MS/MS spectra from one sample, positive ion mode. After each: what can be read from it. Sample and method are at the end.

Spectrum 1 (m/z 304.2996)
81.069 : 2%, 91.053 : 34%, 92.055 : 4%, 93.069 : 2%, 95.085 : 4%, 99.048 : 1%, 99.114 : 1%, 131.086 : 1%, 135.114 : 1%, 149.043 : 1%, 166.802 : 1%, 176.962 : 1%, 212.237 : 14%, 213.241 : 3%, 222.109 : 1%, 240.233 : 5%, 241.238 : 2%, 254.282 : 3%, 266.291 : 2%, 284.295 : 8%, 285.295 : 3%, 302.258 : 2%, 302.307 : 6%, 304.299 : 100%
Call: Benzododecinium, CCCCCCCCCCCC[N+](C)(C)Cc1ccccc1 or a close isomer (C21H38N, [M]+). (p = 0.92). Eluted at 297 s.
Peak assignments: 81.069 = C6H9+ | 91.053 = C7H7+ | 93.069 = C7H9+ | 95.085 = C7H11+ | 131.086 = C10H11+ | 212.237 = C14H30N+ (C7H8 lost) | 254.282 = C17H36N+ (C4H2 lost) | 304.299 = C21H38N+ (precursor)
Possible structures for C21H38N [M]+ (probability): 0.92 Benzododecinium, CCCCCCCCCCCC[N+](C)(C)Cc1ccccc1 | 0.08 none of these

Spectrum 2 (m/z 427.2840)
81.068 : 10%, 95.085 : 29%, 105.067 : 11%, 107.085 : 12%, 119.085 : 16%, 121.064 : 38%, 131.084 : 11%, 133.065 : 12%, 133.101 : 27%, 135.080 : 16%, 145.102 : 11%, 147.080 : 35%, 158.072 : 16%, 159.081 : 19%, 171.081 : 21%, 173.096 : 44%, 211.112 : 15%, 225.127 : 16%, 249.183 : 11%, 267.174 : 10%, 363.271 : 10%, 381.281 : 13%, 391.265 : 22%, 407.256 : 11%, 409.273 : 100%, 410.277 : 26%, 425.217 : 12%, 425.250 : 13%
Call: The ion is C27H39O4+. (p = 0.91). Eluted at 264 s.
Peak assignments: 95.085 = C7H11+ | 107.085 = C8H11+ | 119.085 = C9H11+ | 121.064 = C8H9O+ | 133.065 = C9H9O+ | 133.101 = C10H13+ | 135.080 = C9H11O+ | 147.080 = C10H11O+ | 158.072 = C11H10O+• | 225.127 = C16H17O+ | 249.183 = C16H25O2+ | 267.174 = C19H23O+ | 409.273 = C27H37O3+ (H2O lost)

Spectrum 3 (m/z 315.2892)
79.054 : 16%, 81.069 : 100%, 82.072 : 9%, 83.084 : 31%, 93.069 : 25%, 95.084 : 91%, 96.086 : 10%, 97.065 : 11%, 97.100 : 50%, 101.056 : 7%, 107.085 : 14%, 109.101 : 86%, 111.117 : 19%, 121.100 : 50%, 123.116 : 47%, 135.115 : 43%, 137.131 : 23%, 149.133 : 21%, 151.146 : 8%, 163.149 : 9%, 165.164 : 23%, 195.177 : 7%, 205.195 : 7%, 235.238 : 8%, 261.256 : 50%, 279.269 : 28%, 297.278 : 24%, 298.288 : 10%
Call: Likely formula C19H38O3 ([M+H]+, ion C19H39O3+). (p = 0.92). Eluted at 333 s.
Peak assignments: 79.054 = C6H7+ | 81.069 = C6H9+ | 83.084 = C6H11+ | 93.069 = C7H9+ | 95.084 = C7H11+ | 97.065 = C6H9O+ | 97.100 = C7H13+ | 107.085 = C8H11+ | 109.101 = C8H13+ | 111.117 = C8H15+ | 121.100 = C9H13+ | 123.116 = C9H15+ | 135.115 = C10H15+ | 137.131 = C10H17+ | 151.146 = C11H19+ | 261.256 = C19H33+ (3 H2O lost) | 297.278 = C19H37O2+ (H2O lost)

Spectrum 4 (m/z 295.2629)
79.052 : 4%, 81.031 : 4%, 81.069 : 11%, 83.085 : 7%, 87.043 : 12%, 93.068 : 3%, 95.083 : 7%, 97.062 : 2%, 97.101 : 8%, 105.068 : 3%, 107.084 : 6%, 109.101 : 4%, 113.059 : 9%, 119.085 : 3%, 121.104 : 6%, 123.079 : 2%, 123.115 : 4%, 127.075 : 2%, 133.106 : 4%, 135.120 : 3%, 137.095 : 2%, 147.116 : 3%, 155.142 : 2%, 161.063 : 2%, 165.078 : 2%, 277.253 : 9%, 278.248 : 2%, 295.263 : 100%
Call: The ion is C19H35O2+. (p = 0.99). Eluted at 336 s.
Peak assignments: 81.069 = C6H9+ | 83.085 = C6H11+ | 87.043 = C4H7O2+ | 93.068 = C7H9+ | 97.101 = C7H13+ | 105.068 = C8H9+ | 107.084 = C8H11+ | 109.101 = C8H13+ | 113.059 = C6H9O2+ | 119.085 = C9H11+ | 123.079 = C8H11O+ | 127.075 = C7H11O2+ | 137.095 = C9H13O+ | 147.116 = C11H15+ | 155.142 = C10H19O+ | 295.263 = C19H35O2+ (precursor)

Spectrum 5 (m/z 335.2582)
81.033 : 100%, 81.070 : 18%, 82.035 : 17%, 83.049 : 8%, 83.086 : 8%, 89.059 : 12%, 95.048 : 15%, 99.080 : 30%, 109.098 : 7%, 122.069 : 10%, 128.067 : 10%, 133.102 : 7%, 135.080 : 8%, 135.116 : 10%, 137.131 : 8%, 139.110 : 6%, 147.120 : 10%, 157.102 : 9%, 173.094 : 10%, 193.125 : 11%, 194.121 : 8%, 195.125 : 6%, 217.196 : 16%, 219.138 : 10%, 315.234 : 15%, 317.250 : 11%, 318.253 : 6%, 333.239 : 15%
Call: The ion is C21H35O3+. (p = 0.98). Eluted at 276 s.
Peak assignments: 81.033 = C5H5O+ | 81.070 = C6H9+ | 83.049 = C5H7O+ | 95.048 = C6H7O+ | 99.080 = C6H11O+ | 135.080 = C9H11O+ | 135.116 = C10H15+ | 137.131 = C10H17+ | 139.110 = C9H15O+

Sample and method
Organism or sample type: Homo sapiens
Instrument: maXis
Preparation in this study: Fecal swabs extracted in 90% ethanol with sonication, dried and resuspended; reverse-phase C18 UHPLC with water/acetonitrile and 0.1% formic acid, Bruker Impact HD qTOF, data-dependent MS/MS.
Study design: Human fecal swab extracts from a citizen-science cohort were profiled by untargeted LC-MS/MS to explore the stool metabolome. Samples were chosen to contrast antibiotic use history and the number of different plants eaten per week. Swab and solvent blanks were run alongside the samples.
Material: feces (swab extract)
Extract: 90% ethanol
Title: AMG 500 09202016
MassIVE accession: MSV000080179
